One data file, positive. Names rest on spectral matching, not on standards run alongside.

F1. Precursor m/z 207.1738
up to 10% at m/z 184.001	147.117 [C11H15+]	143.996	133.101 [C10H13+]	102.970	93.070 [C7H9+]	81.070 [C6H9+].
10 to 50% at m/z 207.174 [C14H23O+ precursor]	189.163 [C14H21+]	133.975	119.086 [C9H11+]	109.101 [C8H13+]	107.085 [C8H11+]	105.070 [C8H9+]	95.085 [C7H11+].
over 50% at m/z 149.132 [C11H17+]	115.964	84.960.
Interpretation: The ion is C14H23O+. Confidence 0.92. Elutes at 7.1 min.

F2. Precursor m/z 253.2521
up to 10% at m/z 235.243 [C17H31+]	220.884	217.013	201.050	55.055 [C4H7+].
10 to 50% at m/z 253.253 [C17H33O+ precursor]	123.116 [C9H15+]	111.117 [C8H15+]	109.102 [C8H13+]	97.101 [C7H13+]	95.085 [C7H11+]	83.086 [C6H11+]	69.070 [C5H9+]	67.055 [C5H7+].
over 50% at m/z 141.127 [C9H17O+]	81.070 [C6H9+]	71.086 [C5H11+]	57.070 [C4H9+].
Interpretation: The ion is C17H33O+. Confidence 1.00. Elutes at 7.2 min.

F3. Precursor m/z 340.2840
up to 10% at m/z 119.085 [C9H11+]	103.013	97.102 [C7H13+]	81.070 [C6H9+]	57.070 [C4H9+].
10 to 50% at m/z 298.274 [C18H36NO2+]	280.263 [C18H34NO+]	69.070 [C5H9+]	60.045 [C2H6NO+].
over 50% at m/z 340.284 [C20H38NO3+ precursor].
Interpretation: The ion is C20H38NO3+. Confidence 0.99. Elutes at 7.2 min.

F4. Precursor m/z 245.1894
up to 10% at m/z 233.881	201.165	159.116 [C12H15+]	125.989	54.986.
10 to 50% at m/z 171.116 [C13H15+]	149.132 [C11H17+]	97.065 [C6H9O+]	95.085 [C7H11+]	93.070 [C7H9+].
over 50% at m/z 245.190 [C17H25O+ precursor]	227.179 [C17H23+].
Interpretation: The ion is C17H25O+. Confidence 1.00. Elutes at 7.3 min.

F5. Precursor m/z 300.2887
up to 10% at m/z 71.086 [C5H11+]	57.070 [C4H9+].
10 to 50% at m/z 300.290 [C18H38NO2+ precursor]	283.264 [C18H35O2+].
over 50% at m/z 62.060 [C2H8NO+].
Interpretation: C18H37NO2, seen as [M+H]+. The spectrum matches Palmitoylethanolamide, CCCCCCCCCCCCCCCC(=O)NCCO (MSI level 2). Branching and double-bond position are not determined by this spectrum. Class: Organic acids and derivatives / Carboximidic acids and derivatives. Elutes at 7.3 min.

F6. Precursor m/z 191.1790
up to 10% at m/z 159.031	149.133 [C11H17+]	93.070 [C7H9+]	83.086 [C6H11+]	81.070 [C6H9+]	79.054 [C6H7+]	69.070 [C5H9+].
10 to 50% at m/z 135.116 [C10H15+]	121.101 [C9H13+]	109.101 [C8H13+]	107.086 [C8H11+]	95.085 [C7H11+].
over 50% at m/z 191.179 [C14H23+ precursor].
Interpretation: The ion is C14H23+. Confidence 1.00. Elutes at 7.7 min.

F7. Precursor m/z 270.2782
up to 10% at m/z 235.181	208.982	192.833	181.065	63.047	57.070 [C4H9+].
10 to 50% at m/z 158.154 [C9H20NO+]	71.086 [C5H11+].
over 50% at m/z 270.278 [C17H36NO+ precursor].
Interpretation: C17H36NO+; most likely C17H35NO as [M+H]+. No structure assigned. Confidence 0.95. Elutes at 7.9 min.
Chance of each structure for C17H35NO [M+H]+: N,N-bis(2-ethylhexyl)formamide, CCCCC(CC)CN(C=O)CC(CC)CCCC: 0.28; N,N-dioctylformamide, CCCCCCCCN(C=O)CCCCCCCC: 0.06; N-octylnonanamide, CCCCCCCCNC(=O)CCCCCCCC: 0.04; none of these: 0.62

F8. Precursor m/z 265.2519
10 to 50% at m/z 149.132 [C11H17+]	135.116 [C10H15+]	121.101 [C9H13+]	111.116 [C8H15+]	107.085 [C8H11+]	97.101 [C7H13+]	93.070 [C7H9+]	71.086 [C5H11+]	67.054 [C5H7+]	57.070 [C4H9+]	55.055 [C4H7+].
over 50% at m/z 265.252 [C18H33O+ precursor]	247.242 [C18H31+]	109.101 [C8H13+]	95.085 [C7H11+]	83.085 [C6H11+]	81.070 [C6H9+]	69.070 [C5H9+].
Interpretation: C18H34O2, seen as [M+H-H2O]+: FA 18:1. The chain is known only by its carbons and double bonds. Elutes at 8.0 min.

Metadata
Sample origin: Mus musculus
Acquired on: Q Exactive
Extract: methanol-water (1:1)
Latitude and longitude as deposited: 42.06 N, 87.67 W
Material: stool
Strain: C57BL/6N
Treatment: BBS (control)
Time: surgery
Method: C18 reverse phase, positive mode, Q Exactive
Sleep: sleep deprivation
Study: ONR Primary - Stool
Tags: sleep, GNPS, ONR, Stool, Metabolomics
